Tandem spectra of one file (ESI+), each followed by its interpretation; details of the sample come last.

Spectrum(id=1, pepmass=319.2227, z="1+", peak_mz=np.array([72.0808, 114.0914, 115.0754, 118.0863, 142.0864, 160.0969, 163.0727, 215.0703, 225.1096, 298.1150]), ab=np.array([18, 71, 9, 23, 42, 100, 24, 8, 13, 10]), ann=["C4H10N+", "C6H12NO+", "C6H11O2+", "C5H12NO2+", "C7H12NO2+", "C7H14NO3+", "", "", "", ""])
C15H31N2O5+; most likely C15H27NO5 as [M+NH4]+. No structure assigned. Confidence 0.93. RT 3.6 min.

Spectrum(id=2, pepmass=413.1742, z="1+", peak_mz=np.array([107.0492, 173.0962, 191.1067, 209.1173, 260.1282, 263.1027, 288.1231, 329.1495, 347.1600, 365.1705]), ab=np.array([68, 38, 24, 36, 100, 14, 25, 22, 85, 23]), ann=["C7H7O+", "C12H13O+", "C12H15O2+", "C12H17O3+", "C15H18NO3+", "C13H15N2O4+", "C16H18NO4+", "C18H21N2O4+", "C18H23N2O5+", "C18H25N2O6+"])
C19H29N2O6S+; most likely C19H28N2O6S as [M+H]+. No structure assigned. Likely class: Carboxylic acids and derivatives. Confidence 0.99. RT 3.8 min.

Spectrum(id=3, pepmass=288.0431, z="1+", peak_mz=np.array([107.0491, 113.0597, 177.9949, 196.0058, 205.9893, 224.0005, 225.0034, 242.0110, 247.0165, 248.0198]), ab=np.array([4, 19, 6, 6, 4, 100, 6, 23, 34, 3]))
Unassigned. RT 1.3 min.

Spectrum(id=4, pepmass=317.1022, z="1+", peak_mz=np.array([121.0649, 159.0918, 163.0390, 181.0649, 209.0599, 213.0910, 241.0860, 272.0805, 299.0915, 317.1023]), ab=np.array([34, 16, 20, 25, 24, 14, 85, 14, 100, 72]), ann=["C8H9O+", "", "C9H7O3+", "C13H9O+", "C14H9O2+", "C14H13O2+", "C15H13O3+", "", "C17H15O5+", "C17H17O6+ precursor"])
C17H17O6+; most likely C17H16O6 as [M+H]+. No structure assigned. Confidence 0.94. RT 3.2 min.

Spectrum(id=5, pepmass=393.1479, z="1+", peak_mz=np.array([107.0492, 172.0757, 173.0962, 191.1068, 214.1227, 232.1332, 257.0921, 285.0871, 327.1339, 345.1443]), ab=np.array([54, 13, 30, 100, 13, 10, 15, 20, 32, 58]), ann=["C7H7O+", "C11H10NO+", "C12H13O+", "C12H15O2+", "C14H16NO+", "C14H18NO2+", "C14H13N2O3+", "C15H13N2O4+", "C18H19N2O4+", "C18H21N2O5+"])
C19H25N2O5S+; most likely C19H24N2O5S as [M+H]+. No structure assigned. Likely class: Carboxylic acids and derivatives. Confidence 0.97. RT 4.0 min.

Spectrum(id=6, pepmass=329.1473, z="1+", peak_mz=np.array([125.0962, 140.0683, 148.0758, 173.0962, 203.0705, 212.0684, 219.0765, 230.0788, 231.0821, 329.1472]), ab=np.array([5, 7, 2, 11, 3, 3, 6, 74, 5, 100]), ann=["", "C5H11NNaO2+", "", "", "", "C11H11NNaO2+", "", "C11H13NNaO3+", "", "C16H22N2NaO4+ precursor"])
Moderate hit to acetyl-phenylalanylvaline, CC(=O)NC(Cc1ccccc1)C(=O)NC(C(=O)O)C(C)C; C16H22N2O4 as [M+Na]+. The formula is firmer than the structure. (Carboxylic acids and derivatives). RT 3.9 min.

Spectrum(id=7, pepmass=289.1549, z="1+", peak_mz=np.array([70.0652, 71.0492, 81.0699, 106.0863, 107.0492, 114.0914, 175.1118, 176.1151, 270.2063, 289.1541]), ab=np.array([3, 4, 3, 4, 3, 3, 100, 7, 4, 11]), ann=["", "", "", "C4H12NO2+", "", "", "C12H15O+", "", "", "C16H21N2O3+ precursor"])
C16H21N2O3+; most likely C16H20N2O3 as [M+H]+. No structure assigned. Confidence 0.93. RT 4.0 min.

Spectrum(id=8, pepmass=433.2422, z="1+", peak_mz=np.array([223.1301, 240.1319, 287.1731, 371.2049, 388.2210, 389.2159, 390.2191, 415.2316, 416.2353, 433.2419]), ab=np.array([1, 2, 3, 2, 3, 24, 3, 11, 2, 100]), ann=["C11H20NaO3+", "C9H19N3NaO3+", "C15H24N2NaO2+", "C18H28N4NaO3+", "C19H31N3NaO4+", "C18H30N4NaO4+", "", "C20H32N4NaO4+", "", "C20H34N4NaO5+ precursor"])
C20H34N4NaO5+; most likely C20H34N4O5 as [M+Na]+. No structure assigned. Confidence 0.96. RT 3.8 min.

Spectrum(id=9, pepmass=487.3994, z="1+", peak_mz=np.array([81.0699, 95.0855, 109.1012, 121.1012, 135.1169, 149.1325, 153.1274, 189.1637, 397.3463, 415.3572]), ab=np.array([61, 79, 84, 100, 81, 67, 49, 48, 64, 62]), ann=["C6H9+", "C7H11+", "C8H13+", "C9H13+", "C10H15+", "C11H17+", "C10H17O+", "C14H21+", "C28H45O+", "C28H47O2+"])
C28H55O6+; most likely C28H54O6 as [M+H]+. No structure assigned. Likely class: Prenol lipids. Confidence 0.91. RT 4.0 min.

Spectrum(id=10, pepmass=293.0954, z="1+", peak_mz=np.array([153.0369, 159.0586, 160.0757, 187.0535, 188.0707, 217.0973, 218.1049, 245.0921, 246.0994, 293.0958]), ab=np.array([46, 12, 13, 12, 22, 82, 64, 100, 31, 46]), ann=["C8H9OS+", "C6H11N2OS+", "C10H10NO+", "C7H11N2O2S+", "C11H10NO2+", "C12H13N2O2+", "C12H14N2O2+•", "C13H13N2O3+", "C13H14N2O3+•", "C14H17N2O3S+ precursor"])
C14H17N2O3S+; most likely C14H16N2O3S as [M+H]+. No structure assigned. Likely class: Carboxylic acids and derivatives. Confidence 1.00. RT 4.0 min.
Ranked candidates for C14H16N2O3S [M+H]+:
  CSC1C(=O)N(C)C(=Cc2ccc(O)cc2)C(=O)N1C (in silico) (15%)
  none of these (85%)

Spectrum(id=11, pepmass=262.2013, z="1+", peak_mz=np.array([81.0699, 95.0856, 98.0965, 107.0492, 124.0393, 156.1384, 174.1489, 216.0180, 245.2263, 262.2029]), ab=np.array([13, 11, 19, 10, 16, 35, 100, 10, 12, 76]), ann=["C6H9+", "C7H11+", "C6H12N+", "C7H7O+", "", "C9H18NO+", "C9H20NO2+", "", "", "C13H28NO4+ precursor"])
Composition C13H28NO4+; not identified further. Confidence 0.93. RT 0.5 min.

Spectrum(id=12, pepmass=425.2760, z="1+", peak_mz=np.array([86.0964, 95.0491, 119.0815, 166.1227, 187.1441, 194.1176, 195.1211, 215.1400, 232.1656, 307.2015]), ab=np.array([46, 86, 10, 76, 24, 100, 6, 27, 24, 14]), ann=["C5H12N+", "C6H7O+", "C4H11N2O2+", "C10H16NO+", "C9H19N2O2+", "C11H16NO2+", "", "C10H19N2O3+", "C10H22N3O3+", "C17H27N2O3+"])
C21H37N4O5+; most likely C21H36N4O5 as [M+H]+. No structure assigned. Likely class: Carboxylic acids and derivatives. Confidence 0.81. RT 4.1 min.

Spectrum(id=13, pepmass=460.1937, z="1+", peak_mz=np.array([242.1186, 255.1050, 311.1392, 319.1651, 329.1494, 347.1601, 359.1426, 377.1528, 395.1635, 396.1670]), ab=np.array([8, 13, 15, 11, 9, 48, 23, 10, 100, 13]), ann=["C15H16NO2+", "C13H19O3S+", "", "C17H23N2O4+", "", "C19H27N2S2+", "C19H23N2O3S+", "C19H25N2O4S+", "C19H27N2O5S+", ""])
C20H34N3O5S2+; most likely C20H30N2O5S2 as [M+NH4]+. No structure assigned. Likely class: Carboxylic acids and derivatives. This ion alone may not settle the call. Confidence 0.92. RT 3.8 min.

Spectrum(id=14, pepmass=423.2013, z="1+", peak_mz=np.array([121.0649, 141.0548, 153.0547, 154.0582, 217.1225, 243.1378, 261.1132, 271.1327, 289.1430, 311.1462]), ab=np.array([5, 5, 100, 5, 6, 5, 6, 6, 5, 20]), ann=["C8H9O+", "C7H9O3+", "C8H9O3+", "", "C14H17O2+", "C16H19O2+", "C15H17O4+", "C17H19O3+", "C17H21O4+", ""])
C22H31O8+; most likely C22H30O8 as [M+H]+. No structure assigned. Confidence 0.97. RT 3.9 min.

Spectrum(id=15, pepmass=297.2426, z="1+", peak_mz=np.array([67.0544, 71.0856, 81.0700, 83.0856, 95.0856, 99.0805, 109.1013, 147.1171, 256.2637, 279.2321]), ab=np.array([62, 84, 100, 43, 94, 81, 60, 46, 48, 98]), ann=["C5H7+", "C5H11+", "C6H9+", "C6H11+", "C7H11+", "C6H11O+", "C8H13+", "C11H15+", "", "C18H31O2+"])
[M+H]+ of FA 18:2;O, C18H32O3; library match, given at the level the spectrum supports. Compound class: fatty acid. RT 0.7 min.

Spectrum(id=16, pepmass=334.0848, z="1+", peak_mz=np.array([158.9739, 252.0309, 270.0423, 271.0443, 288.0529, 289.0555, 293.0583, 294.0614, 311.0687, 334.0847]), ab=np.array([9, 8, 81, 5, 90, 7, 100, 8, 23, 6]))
No confident match or formula. RT 1.2 min.

Spectrum(id=17, pepmass=378.1545, z="1+", peak_mz=np.array([69.0336, 95.0492, 105.0700, 109.0648, 121.0649, 133.0649, 137.0598, 269.0897, 360.1440, 378.1527]), ab=np.array([16, 39, 17, 17, 100, 20, 16, 28, 20, 56]), ann=["C4H5O+", "C6H7O+", "C8H9+", "C7H9O+", "C8H9O+", "C9H9O+", "C8H9O2+", "C12H15NO6+•", "C19H22NO6+", "C19H24NO7+ precursor"])
Ion formula probably C19H24NO7+. Confidence 0.85. RT 3.1 min.

Spectrum(id=18, pepmass=395.1635, z="1+", peak_mz=np.array([107.0492, 153.0369, 217.0972, 242.1191, 255.1044, 283.1441, 311.1391, 319.1650, 347.1600, 359.1423]), ab=np.array([41, 51, 67, 41, 32, 36, 46, 60, 100, 44]), ann=["C7H7O+", "C8H9OS+", "C12H13N2O2+", "", "C13H19O3S+", "C17H19N2O2+", "C18H19N2O3+", "C17H23N2O4+", "C18H23N2O5+", "C19H23N2O3S+"])
C19H27N2O5S+; most likely C19H26N2O5S as [M+H]+. No structure assigned. Confidence 0.95. RT 3.8 min.

Spectrum(id=19, pepmass=415.3569, z="1+", peak_mz=np.array([81.0699, 93.0699, 95.0856, 107.0856, 109.1012, 119.0856, 121.1012, 135.1169, 147.1169, 149.1325]), ab=np.array([66, 48, 85, 59, 93, 48, 100, 80, 48, 60]), ann=["C6H9+", "C7H9+", "C7H11+", "C8H11+", "C8H13+", "C9H11+", "C9H13+", "C10H15+", "C11H15+", "C11H17+"])
Composition C28H47O2+; not identified further. Confidence 1.00. RT 4.0 min.

Spectrum(id=20, pepmass=514.2800, z="1+", peak_mz=np.array([118.0652, 144.0808, 146.0602, 197.1327, 360.1960, 400.2273, 418.2378, 478.2594, 496.2698, 497.2731]), ab=np.array([11, 5, 23, 6, 7, 9, 8, 12, 100, 16]), ann=["C8H8N+", "C10H10N+", "C9H8NO+", "C15H17+", "", "C27H30NO2+", "C27H32NO3+", "C29H36NO5+", "C29H38NO6+", ""])
Composition C29H40NO7+; not identified further. Confidence 0.97. RT 4.1 min.

Spectrum(id=21, pepmass=227.1391, z="1+", peak_mz=np.array([70.0652, 86.0964, 96.0444, 114.0550, 126.0914, 153.1385, 180.1020, 181.1056, 181.1337, 227.1399]), ab=np.array([39, 100, 22, 15, 26, 12, 47, 13, 52, 82]), ann=["C4H8N+", "C5H12N+", "C5H6NO+", "C5H8NO2+", "C7H12NO+", "C9H17N2+", "C10H14NO2+", "", "C10H17N2O+", "C11H19N2O3+ precursor"])
C11H19N2O3+; most likely C11H18N2O3 as [M+H]+. No structure assigned. Likely class: Carboxylic acids and derivatives. Confidence 0.91. RT 2.2 min.

Spectrum(id=22, pepmass=338.1245, z="1+", peak_mz=np.array([108.0557, 130.0653, 136.0619, 157.0762, 193.0724, 205.0721, 240.9671, 320.1143, 321.1182, 338.1260]), ab=np.array([13, 16, 24, 24, 14, 11, 20, 100, 13, 11]), ann=["C5H6N3+", "C9H8N+", "C5H6N5+", "C10H9N2+", "C8H9N4O2+", "C9H9N4O2+", "", "C17H14N5O2+", "", "C17H16N5O3+ precursor"])
C17H16N5O3+; most likely C17H15N5O3 as [M+H]+. No structure assigned. Confidence 0.94. RT 2.6 min.
Ranked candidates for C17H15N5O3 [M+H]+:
  O=C1C(=Cc2cnc[nH]2)N=C(O)C2CC3(O)c4ccccc4NC3N12 (in silico) (15%)
  none of these (85%)

Spectrum(id=23, pepmass=268.1044, z="1+", peak_mz=np.array([70.0653, 95.0856, 101.0599, 136.0619, 152.0567, 167.0929, 203.0791, 205.0809, 245.0473, 268.1047]), ab=np.array([5, 5, 4, 100, 7, 31, 5, 9, 10, 9]), ann=["C4H8N+", "C7H11+", "C5H9O2+", "C5H6N5+", "C5H6N5O+", "C7H11N4O+", "", "", "", "C10H14N5O4+ precursor"])
C10H14N5O4+; most likely C10H13N5O4 as [M+H]+. No structure assigned. Confidence 0.79. RT 0.5 min.
Ranked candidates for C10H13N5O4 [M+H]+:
  Adenosine, Nc1ncnc2c1ncn2C1OC(CO)C(O)C1O (26%)
  2-(hydroxymethyl)-5-(2-imino-1H-purin-9-yl)oxolane-3,4-diol, N=c1nc2c(c[nH]1)ncn2C1OC(CO)C(O)C1O (8%)
  none of these (66%)

Spectrum(id=24, pepmass=237.0867, z="1+", peak_mz=np.array([131.0731, 132.0571, 165.0659, 173.0836, 177.0661, 195.0767, 207.0771, 214.0454, 219.0795, 237.0884]), ab=np.array([38, 7, 100, 17, 27, 62, 12, 11, 6, 38]), ann=["C9H9N+•", "", "C8H9N2O2+", "", "C9H9N2O2+", "C9H11N2O3+", "C10H11N2O3+", "", "", "C11H13N2O4+ precursor"])
Ion formula probably C11H13N2O4+. Confidence 0.78. RT 1.3 min.

Spectrum(id=25, pepmass=168.1021, z="1+", peak_mz=np.array([55.0546, 68.0496, 83.0492, 101.0598, 106.0652, 107.0856, 123.0441, 141.1275, 150.0914, 168.1018]), ab=np.array([9, 11, 8, 15, 14, 8, 38, 23, 100, 29]), ann=["C4H7+", "C4H6N+", "C5H7O+", "C5H9O2+", "C7H8N+", "C8H11+", "C7H7O2+", "", "C9H12NO+", "C9H14NO2+ precursor"])
C9H14NO2+; most likely C9H13NO2 as [M+H]+. No structure assigned. Confidence 0.99. RT 3.4 min.
Ranked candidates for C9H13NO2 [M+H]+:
  5-pyrrol-1-ylpentanoic acid, O=C(O)CCCCn1cccc1 (26%)
  3-methyl-4-(1H-pyrrol-2-yl)butanoic acid, CC(CC(=O)O)Cc1ccc[nH]1 (4%)
  none of these (70%)

Spectrum(id=26, pepmass=123.0554, z="1+", peak_mz=np.array([67.0544, 80.0495, 81.0699, 95.0492, 95.0856, 96.0444, 105.0368, 106.0288, 109.0522, 123.0553]), ab=np.array([1, 7, 1, 6, 1, 3, 1, 1, 1, 100]), ann=["C5H7+", "C5H6N+", "", "", "", "C5H6NO+", "", "C6H4NO+", "", "C6H7N2O+ precursor"])
Composition C6H7N2O+; not identified further. Likely class: Pyridines and derivatives. Confidence 1.00. RT 0.4 min.

Spectrum(id=27, pepmass=254.0813, z="1+", peak_mz=np.array([120.0444, 121.0284, 132.0444, 198.0915, 208.0758, 210.0914, 224.0707, 226.0863, 236.0707, 254.0812]), ab=np.array([49, 23, 99, 33, 5, 9, 8, 40, 20, 100]), ann=["C7H6NO+", "C7H5O2+", "C8H6NO+", "C13H12NO+", "C14H10NO+", "C14H12NO+", "C14H10NO2+", "C14H12NO2+", "C15H10NO2+", "C15H12NO3+ precursor"])
Composition C15H12NO3+; not identified further. Confidence 0.99. RT 3.3 min.

Spectrum(id=28, pepmass=367.0296, z="1+", peak_mz=np.array([186.9868, 202.9821, 204.9977, 207.0138, 232.9928, 293.0287, 294.0301, 311.0396, 321.0241, 349.0186]), ab=np.array([25, 33, 52, 18, 33, 100, 11, 23, 36, 55]), ann=["", "", "C6H5O8+", "", "C7H5O9+", "C13H9O8+", "", "C13H11O9+", "C14H9O9+", "C15H9O10+"])
Precursor ion composition C15H11O11+; no structure assigned. RT 2.1 min.

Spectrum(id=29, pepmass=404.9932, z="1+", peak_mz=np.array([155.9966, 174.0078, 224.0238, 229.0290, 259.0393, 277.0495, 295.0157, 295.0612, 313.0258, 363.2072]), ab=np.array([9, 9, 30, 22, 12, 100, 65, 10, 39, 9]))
No confident match or formula. RT 1.2 min.

Spectrum(id=30, pepmass=447.2576, z="1+", peak_mz=np.array([210.1213, 254.1476, 301.1885, 385.2212, 402.2356, 403.2314, 404.2347, 429.2470, 430.2498, 447.2576]), ab=np.array([1, 2, 3, 1, 2, 20, 3, 9, 1, 100]), ann=["C8H17N3NaO2+", "C10H21N3NaO3+", "C16H26N2NaO2+", "C19H30N4NaO3+", "C20H33N3NaO4+", "C19H32N4NaO4+", "", "C21H34N4NaO4+", "", "C21H36N4NaO5+ precursor"])
C21H36N4NaO5+; most likely C21H36N4O5 as [M+Na]+. No structure assigned. Confidence 0.96. RT 4.1 min.

Spectrum(id=31, pepmass=365.1708, z="1+", peak_mz=np.array([107.0491, 163.0726, 173.0961, 209.1176, 232.1332, 242.1175, 260.1281, 261.1314, 288.1229, 347.1598]), ab=np.array([29, 8, 13, 10, 10, 11, 100, 11, 24, 43]), ann=["C7H7O+", "", "C12H13O+", "C12H17O3+", "C14H18NO2+", "C15H16NO2+", "C15H18NO3+", "", "C16H18NO4+", "C18H23N2O5+"])
Composition C18H25N2O6+; not identified further. Likely class: Carboxylic acids and derivatives. Confidence 1.00. RT 3.8 min.

Spectrum(id=32, pepmass=274.1651, z="1+", peak_mz=np.array([69.0700, 72.0809, 97.0648, 114.0914, 115.0754, 115.0946, 118.0863, 142.0864, 160.0969, 165.0659]), ab=np.array([12, 44, 3, 100, 13, 3, 37, 30, 39, 5]), ann=["C5H9+", "C4H10N+", "", "C6H12NO+", "C6H11O2+", "", "C5H12NO2+", "C7H12NO2+", "C7H14NO3+", ""])
C13H24NO5+; most likely C13H23NO5 as [M+H]+. No structure assigned. Likely class: Carboxylic acids and derivatives. Confidence 0.99. RT 3.6 min.

Spectrum(id=33, pepmass=259.1906, z="1+", peak_mz=np.array([81.0699, 95.0855, 109.1012, 121.1012, 135.1168, 153.0480, 177.1638, 187.1482, 205.1588, 223.1693]), ab=np.array([60, 100, 44, 95, 39, 39, 90, 75, 49, 59]), ann=["C6H9+", "C7H11+", "C8H13+", "C9H13+", "C10H15+", "", "C13H21+", "C14H19+", "C14H21O+", "C14H23O2+"])
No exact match. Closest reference: 8-hydroxy-8-(3-octyloxiran-2-yl)octanoic acid, CCCCCCCCC1OC1C(O)CCCCCCC(=O)O ([M+H]+ 315.2530), shifted by -56.0626 (-C4H8). 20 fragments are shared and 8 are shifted. That gives C14H26O4 ([M+H]+). The link is tentative. RT 3.9 min.

Spectrum(id=34, pepmass=174.1490, z="1+", peak_mz=np.array([67.0544, 83.0855, 86.0964, 98.0965, 109.1012, 110.1046, 128.1070, 132.1018, 156.1384, 174.1489]), ab=np.array([7, 3, 9, 6, 7, 5, 4, 3, 19, 100]), ann=["C5H7+", "C6H11+", "", "", "C8H13+", "", "", "", "C9H18NO+", "C9H20NO2+ precursor"])
Composition C9H20NO2+; not identified further. Confidence 1.00. RT 0.5 min.

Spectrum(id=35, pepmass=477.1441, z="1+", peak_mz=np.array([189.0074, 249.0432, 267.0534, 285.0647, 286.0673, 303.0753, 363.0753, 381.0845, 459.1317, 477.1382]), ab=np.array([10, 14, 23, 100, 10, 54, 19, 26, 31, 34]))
No annotation. RT 3.1 min.

Spectrum(id=36, pepmass=271.1443, z="1+", peak_mz=np.array([95.0855, 109.1012, 135.1169, 137.1326, 153.1274, 163.0722, 165.0884, 214.0737, 215.0805, 271.1442]), ab=np.array([1, 1, 2, 1, 3, 1, 2, 21, 3, 100]), ann=["C7H11+", "C8H13+", "C10H15+", "", "", "", "", "C12H10N2O2+•", "", "C16H19N2O2+ precursor"])
Ion formula probably C16H19N2O2+. Confidence 0.79. RT 3.7 min.
Ranked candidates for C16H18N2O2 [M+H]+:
  Quinolactacin A, CCC(C)C1N=C(O)c2c1n(C)c1ccccc1c2=O (43%)
  Quinocitrinine B, CCC(C)C1NC(=O)c2cc3ccc(=O)cc-3n(C)c21 (23%)
  Quinolactacin E, CC(C)CC1NC(=O)c2c1n(C)c1ccccc1c2=O (3%)
  none of these (31%)

Spectrum(id=37, pepmass=271.1440, z="1+", peak_mz=np.array([154.0651, 165.0884, 196.0995, 197.1075, 211.0988, 239.1179, 253.0974, 254.1414, 255.1446, 271.1440]), ab=np.array([5, 7, 7, 7, 15, 13, 3, 42, 4, 100]), ann=["C11H8N+", "", "C13H12N2+•", "C13H13N2+", "C14H13NO+•", "C15H15N2O+", "", "C16H18N2O+•", "", "C16H19N2O2+ precursor"])
C16H19N2O2+; most likely C16H18N2O2 as [M+H]+. No structure assigned. Confidence 0.93. RT 2.8 min.

Spectrum(id=38, pepmass=236.1648, z="1+", peak_mz=np.array([70.0652, 121.0649, 123.0442, 167.0704, 177.0547, 190.1590, 191.0703, 217.0859, 218.1536, 236.1639]), ab=np.array([17, 14, 11, 12, 19, 25, 9, 13, 30, 100]), ann=["C4H8N+", "C8H9O+", "C7H7O2+", "", "", "C13H20N+", "", "", "C14H20NO+", "C14H22NO2+ precursor"])
Composition C14H22NO2+; not identified further. Confidence 0.98. RT 3.2 min.

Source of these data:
Organism listed for the study: Alternaria
Acquired on: Q Exactive
Extract: ethyl acetate
Material: fungal culture extract
Time: 3 weeks
Method: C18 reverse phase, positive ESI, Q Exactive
Study: Chemical and Genetic Fungal Diversity
Repository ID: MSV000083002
